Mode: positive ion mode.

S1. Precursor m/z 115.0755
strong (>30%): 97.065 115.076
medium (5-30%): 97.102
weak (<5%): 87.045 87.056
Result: Ion C6H11O2+, likely [M+H]+ of C6H10O2; structure open. Estimated probability 0.97. RT 0.0 min.
Peak formulas, by exact mass: 97.065: C6H9O+; 115.076: C6H11O2+ precursor
Chance of each structure for C6H10O2 [M+H]+: 2-Hexenoic acid, CCCC=CC(=O)O (0.13); Gamma-Caprolactone, CCC1CCC(=O)O1 (0.05); 4-Methyl-2-pentenoic acid, CC(C)C=CC(=O)O (0.05); 5-Hexanolide, CC1CCCC(=O)O1 (0.03); Hexane-2,5-dione, CC(=O)CCC(C)=O (0.03); other (0.71)

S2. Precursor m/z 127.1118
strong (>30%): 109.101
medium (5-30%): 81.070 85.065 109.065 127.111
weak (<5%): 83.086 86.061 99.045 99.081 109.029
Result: Composition C8H15O+; not identified further. Estimated probability 0.99. RT 0.1 min.
Peak formulas, by exact mass: 81.070: C6H9+; 85.065: C5H9O+; 109.101: C8H13+; 127.111: C8H15O+ precursor

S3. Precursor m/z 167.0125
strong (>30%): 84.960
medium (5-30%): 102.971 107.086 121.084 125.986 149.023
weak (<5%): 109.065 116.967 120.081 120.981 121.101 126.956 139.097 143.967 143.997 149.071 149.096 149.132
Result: No confident match or formula. RT 0.7 min.

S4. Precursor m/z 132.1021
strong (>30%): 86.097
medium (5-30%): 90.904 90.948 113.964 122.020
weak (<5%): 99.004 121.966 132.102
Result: Composition C6H14NO2+; not identified further. May be an in-source fragment. Estimated probability 0.95. RT 0.9 min.
Peak formulas, by exact mass: 86.097: C5H12N+; 132.102: C6H14NO2+ precursor

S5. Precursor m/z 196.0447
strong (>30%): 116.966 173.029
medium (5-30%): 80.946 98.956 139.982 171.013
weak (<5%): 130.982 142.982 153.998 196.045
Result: Unknown. RT 1.0 min.

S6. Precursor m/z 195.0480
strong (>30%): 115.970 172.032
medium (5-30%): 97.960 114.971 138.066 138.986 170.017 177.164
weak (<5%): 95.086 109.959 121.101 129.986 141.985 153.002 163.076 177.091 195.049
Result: Not annotated. RT 1.2 min.

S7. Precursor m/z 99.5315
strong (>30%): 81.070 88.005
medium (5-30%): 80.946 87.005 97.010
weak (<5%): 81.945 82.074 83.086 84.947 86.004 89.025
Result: Unassigned. RT 1.3 min.

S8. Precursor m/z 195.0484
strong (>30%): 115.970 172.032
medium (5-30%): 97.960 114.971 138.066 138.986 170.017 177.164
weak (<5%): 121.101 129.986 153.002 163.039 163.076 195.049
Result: Unknown. RT 1.3 min.

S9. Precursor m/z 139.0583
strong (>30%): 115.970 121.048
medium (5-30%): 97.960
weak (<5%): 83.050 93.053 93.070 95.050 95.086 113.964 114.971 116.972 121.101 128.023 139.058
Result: Unassigned. RT 1.3 min.

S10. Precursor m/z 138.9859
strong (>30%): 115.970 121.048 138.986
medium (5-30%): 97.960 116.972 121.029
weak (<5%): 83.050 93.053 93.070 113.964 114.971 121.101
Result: Unknown. RT 1.7 min.

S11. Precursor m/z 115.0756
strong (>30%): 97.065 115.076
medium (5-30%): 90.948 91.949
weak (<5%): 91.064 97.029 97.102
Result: Ion C6H11O2+, likely [M+H]+ of C6H10O2; structure open. Estimated probability 0.95. RT 1.9 min.
Peak formulas, by exact mass: 97.065: C6H9O+; 115.076: C6H11O2+ precursor
Chance of each structure for C6H10O2 [M+H]+: 2-Hexenoic acid, CCCC=CC(=O)O (0.13); Hexane-2,5-dione, CC(=O)CCC(C)=O (0.07); 4-Methyl-2-pentenoic acid, CC(C)C=CC(=O)O (0.04); 5-Hexanolide, CC1CCCC(=O)O1 (0.04); Cyclopentanecarboxylic acid, O=C(O)C1CCCC1 (0.03); other (0.69)

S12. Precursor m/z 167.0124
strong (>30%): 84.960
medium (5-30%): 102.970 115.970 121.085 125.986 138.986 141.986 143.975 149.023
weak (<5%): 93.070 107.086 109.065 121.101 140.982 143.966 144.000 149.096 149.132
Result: No confident match or formula. RT 2.0 min.

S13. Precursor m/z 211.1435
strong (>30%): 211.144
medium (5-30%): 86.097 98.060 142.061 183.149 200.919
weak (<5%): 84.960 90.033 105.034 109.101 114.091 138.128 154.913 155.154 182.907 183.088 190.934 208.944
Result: Ion C11H19N2O2+, likely [M+H]+ of C11H18N2O2; structure open. Estimated probability 0.97. RT 2.1 min.
Peak formulas, by exact mass: 86.097: C5H12N+; 98.060: C5H8NO+; 114.091: C6H12NO+; 138.128: C9H16N+; 155.154: C9H19N2+; 183.149: C10H19N2O+; 211.144: C11H19N2O2+ precursor
Chance of each structure for C11H18N2O2 [M+H]+: Cyclo(proline-leucine), CC(C)CC1NC(=O)C2CCCN2C1=O (0.19); CCCCC1NC(=O)C2CCCN2C1=O (0.04); other (0.77)

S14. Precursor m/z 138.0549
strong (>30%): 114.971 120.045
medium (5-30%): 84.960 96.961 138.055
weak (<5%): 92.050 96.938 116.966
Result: Composition C7H8NO2+; not identified further. Estimated probability 1.00. RT 2.2 min.
Peak formulas, by exact mass: 92.050: C6H6N+; 120.045: C7H6NO+; 138.055: C7H8NO2+ precursor

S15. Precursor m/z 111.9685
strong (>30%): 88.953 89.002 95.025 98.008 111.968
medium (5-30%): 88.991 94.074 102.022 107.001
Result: No annotation. RT 2.2 min.

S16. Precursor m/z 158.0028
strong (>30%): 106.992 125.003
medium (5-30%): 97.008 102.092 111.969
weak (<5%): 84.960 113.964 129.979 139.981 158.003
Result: No confident match or formula. RT 2.2 min.

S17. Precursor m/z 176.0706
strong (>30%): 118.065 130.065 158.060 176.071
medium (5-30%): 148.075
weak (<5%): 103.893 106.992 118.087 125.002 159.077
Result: Ion C10H10NO2+, likely [M+H]+ of C10H9NO2; structure open. Estimated probability 0.92. RT 2.5 min.
Peak formulas, by exact mass: 118.065: C8H8N+; 130.065: C9H8N+; 148.075: C9H10NO+; 158.060: C10H8NO+; 176.071: C10H10NO2+ precursor

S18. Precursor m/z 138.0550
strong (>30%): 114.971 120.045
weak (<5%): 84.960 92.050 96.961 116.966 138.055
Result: Composition C7H8NO2+; not identified further. Estimated probability 1.00. RT 2.5 min.
Peak formulas, by exact mass: 120.045: C7H6NO+; 138.055: C7H8NO2+ precursor

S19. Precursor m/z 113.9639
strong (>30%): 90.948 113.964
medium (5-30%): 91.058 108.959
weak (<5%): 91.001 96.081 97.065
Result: Unassigned. RT 2.6 min.

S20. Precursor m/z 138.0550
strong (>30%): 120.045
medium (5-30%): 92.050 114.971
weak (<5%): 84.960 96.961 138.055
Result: Composition C7H8NO2+; not identified further. Estimated probability 1.00. RT 2.6 min.
Peak formulas, by exact mass: 92.050: C6H6N+; 120.045: C7H6NO+; 138.055: C7H8NO2+ precursor

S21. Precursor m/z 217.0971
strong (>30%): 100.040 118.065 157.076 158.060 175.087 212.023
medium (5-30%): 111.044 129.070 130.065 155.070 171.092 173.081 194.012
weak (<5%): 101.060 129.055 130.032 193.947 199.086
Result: Composition C12H13N2O2+; not identified further. Estimated probability 1.00. RT 2.7 min.
Peak formulas, by exact mass: 100.040: C4H6NO2+; 111.044: C6H7O2+; 118.065: C8H8N+; 129.070: C10H9+; 130.065: C9H8N+; 157.076: C10H9N2+; 158.060: C10H8NO+; 171.092: C11H11N2+; 175.087: C10H11N2O+; 199.086: C12H11N2O+

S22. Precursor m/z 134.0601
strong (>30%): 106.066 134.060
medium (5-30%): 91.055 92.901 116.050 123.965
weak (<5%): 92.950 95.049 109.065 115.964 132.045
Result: Composition C8H8NO+; not identified further. Estimated probability 1.00. RT 2.7 min.
Peak formulas, by exact mass: 91.055: C7H7+; 106.066: C7H8N+; 116.050: C8H6N+; 134.060: C8H8NO+ precursor

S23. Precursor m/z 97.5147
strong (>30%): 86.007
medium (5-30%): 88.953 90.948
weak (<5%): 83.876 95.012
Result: Unassigned. RT 2.8 min.

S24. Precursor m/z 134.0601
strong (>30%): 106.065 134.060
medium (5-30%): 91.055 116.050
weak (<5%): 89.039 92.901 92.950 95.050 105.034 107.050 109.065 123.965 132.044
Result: Composition C8H8NO+; not identified further. Estimated probability 1.00. RT 2.8 min.
Peak formulas, by exact mass: 91.055: C7H7+; 95.050: C6H7O+; 106.065: C7H8N+; 116.050: C8H6N+; 134.060: C8H8NO+ precursor
Chance of each structure: Isoindolin-1-one, OC1=NCc2ccccc21 as [M+H]+ (0.24); 2-Oxindole, O=C1Cc2ccccc2N1 as [M+H]+ (0.07); N-Methylanthranilic Acid, CNc1ccccc1C(=O)O as [M+H-H2O]+ (0.05); other (0.64)

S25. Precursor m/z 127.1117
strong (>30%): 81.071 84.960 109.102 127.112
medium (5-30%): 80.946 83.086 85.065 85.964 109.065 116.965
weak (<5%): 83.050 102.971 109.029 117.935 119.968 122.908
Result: Composition C8H15O+; not identified further. Class: Organooxygen compounds. Estimated probability 1.00. RT 2.8 min.
Peak formulas, by exact mass: 81.071: C6H9+; 83.086: C6H11+; 85.065: C5H9O+; 109.102: C8H13+; 127.112: C8H15O+ precursor
Chance of each structure for C8H14O [M+H]+: sulcatone, CC(=O)CCC=C(C)C (0.21); 5-Octen-2-one, CCC=CCCC(C)=O (0.07); 5-Octenal, CCC=CCCCC=O (0.05); 5-Methyl-5-hepten-2-one, CC=C(C)CCC(C)=O (0.04); other (0.63)

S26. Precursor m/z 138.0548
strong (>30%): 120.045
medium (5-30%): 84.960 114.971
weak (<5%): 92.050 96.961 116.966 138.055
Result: Composition C7H8NO2+; not identified further. Estimated probability 1.00. RT 2.8 min.
Peak formulas, by exact mass: 92.050: C6H6N+; 120.045: C7H6NO+; 138.055: C7H8NO2+ precursor

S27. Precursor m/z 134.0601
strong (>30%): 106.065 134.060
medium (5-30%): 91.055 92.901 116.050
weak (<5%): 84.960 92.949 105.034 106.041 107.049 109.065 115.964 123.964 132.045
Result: Composition C8H8NO+; not identified further. Class: Benzene and substituted derivatives. Estimated probability 1.00. RT 3.0 min.
Peak formulas, by exact mass: 91.055: C7H7+; 105.034: C7H5O+; 106.065: C7H8N+; 116.050: C8H6N+; 134.060: C8H8NO+ precursor

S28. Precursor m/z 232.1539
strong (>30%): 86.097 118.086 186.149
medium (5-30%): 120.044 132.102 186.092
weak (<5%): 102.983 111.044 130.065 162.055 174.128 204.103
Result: Composition C11H22NO4+; not identified further. Estimated probability 1.00. RT 3.0 min.
Peak formulas, by exact mass: 86.097: C5H12N+; 118.086: C5H12NO2+; 120.044: C7H6NO+; 132.102: C6H14NO2+; 186.149: C10H20NO2+

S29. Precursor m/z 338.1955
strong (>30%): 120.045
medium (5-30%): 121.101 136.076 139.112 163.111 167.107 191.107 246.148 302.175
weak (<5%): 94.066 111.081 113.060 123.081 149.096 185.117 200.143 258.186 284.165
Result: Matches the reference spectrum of 9-(4-Aminophenyl)-3,7-dihydroxy-2,4,6-trimethyl-9-oxo-nonanoic acid. Formula C18H27NO5, ion [M+H]+, structure CC(CC(C)C(O)C(C)C(=O)O)C(O)CC(=O)c1ccc(N)cc1. RT 3.0 min.
Peak formulas, by exact mass: 94.066: C6H8N+ (piece *c1ccc(N)cc1); 111.081: C7H11O+; 113.060: C6H9O2+; 120.045: C7H6NO+ (piece *C(=O)c1ccc(N)cc1); 121.101: C9H13+; 123.081: C8H11O+; 136.076: C8H10NO+ (piece *CC(=O)c1ccc(N)cc1); 139.112: C9H15O+; 149.096: C10H13O+; 163.111: C11H15O+; 167.107: C10H15O2+; 185.117: C10H17O3+; 191.107: C12H15O2+; 200.143: C14H18N+; 258.186: C17H24NO+; 284.165: C18H22NO2+; 302.175: C18H24NO3+

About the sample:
Source: Streptomyces albus
Instrument: Q Exactive
Preparation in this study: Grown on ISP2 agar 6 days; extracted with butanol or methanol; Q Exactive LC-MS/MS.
Medium: ISP2 agar
Time: 6 days
Strain: J1074
Title: Streptomyces albus J1074
Repository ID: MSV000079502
